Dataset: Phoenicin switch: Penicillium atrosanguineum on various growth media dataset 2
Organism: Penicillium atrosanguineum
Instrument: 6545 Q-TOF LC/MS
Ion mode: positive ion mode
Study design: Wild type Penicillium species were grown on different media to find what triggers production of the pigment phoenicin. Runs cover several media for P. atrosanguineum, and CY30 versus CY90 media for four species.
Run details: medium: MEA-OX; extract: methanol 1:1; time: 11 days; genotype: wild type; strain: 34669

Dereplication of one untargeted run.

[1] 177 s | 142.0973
59.0600 100 C2H7N2+ loss of C4H5NO
43.0173 30 C2H3O+ loss of C4H9N3
42.0327 18 C2H4N+
60.0436 13 C2H6NO+ loss of C4H6N2
55.9554 6
Call: Likely formula C6H11N3O ([M+H]+, ion C6H12N3O+). Confidence 0.93.

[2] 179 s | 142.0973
59.0595 100 C2H7N2+ loss of C4H5NO
101.0705 39 C4H9N2O+ loss of C2H3N
60.0436 31 C2H6NO+ loss of C4H6N2
43.0170 14 C2H3O+ loss of C4H9N3
100.0870 14 C4H10N3+ loss of C2H2O
142.0976 12 precursor
42.0325 10 C2H4N+
Call: Ion formula C6H12N3O+; adduct and structure open. Likely class: Carboxylic acids and derivatives. Confidence 0.98.

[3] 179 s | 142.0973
59.0595 100 C2H7N2+ loss of C4H5NO
42.0326 32 C2H4N+
43.0171 20 C2H3O+ loss of C4H9N3
Call: Likely formula C6H11N3O ([M+H]+, ion C6H12N3O+). Confidence 0.93.

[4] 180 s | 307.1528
55.0534 100 C4H7+
79.0526 82 C6H7+
175.0380 52 C10H7O3+
69.0691 46 C5H9+
187.0387 41
150.0316 34
163.0409 34
289.1428 31 C17H21O4+ loss of H2O
41.0385 29 C3H5+
105.0684 27 C8H9+
191.0330 22 C10H7O4+
147.0425 22 C9H7O2+
81.0686 22 C6H9+
131.0846 21 C10H11+
91.0548 21 C7H7+
201.0567 21
159.0808 18 C11H11O+
120.9944 16
161.0620 15
141.0664 14
173.0180 14
77.0376 14 C6H5+
68.9955 14 C3HO2+
71.0125 13 C3H3O2+
263.1143 13
121.0642 12 C8H9O+
132.0556 11
145.0292 11 C9H5O2+
145.0671 10
147.0760 10
190.0567 10
55.0183 9 C3H3O+
129.0317 9 C9H5O+
97.0644 9 C6H9O+
159.0425 8 C10H7O2+
133.0667 8
Call: Likely formula C17H22O5 ([M+H]+, ion C17H23O5+). Confidence 0.96.
Ranked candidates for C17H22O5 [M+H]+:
  0.14 CCCCCCCC1CC2=CC(=O)C(C(=O)O)=C(O)C2=CO1
  0.03 CC(C)CCCC1=C(c2cc(O)cc(=O)o2)C(=O)CC(O)C1
  0.83 something else

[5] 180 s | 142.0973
59.0597 100 C2H7N2+ loss of C4H5NO
60.0433 26 C2H6NO+ loss of C4H6N2
43.0175 10 C2H3O+ loss of C4H9N3
101.0709 10 C4H9N2O+ loss of C2H3N
100.0875 7 C4H10N3+ loss of C2H2O
Call: Likely formula C6H11N3O ([M+H]+, ion C6H12N3O+). Likely class: Carboxylic acids and derivatives. Confidence 0.93.
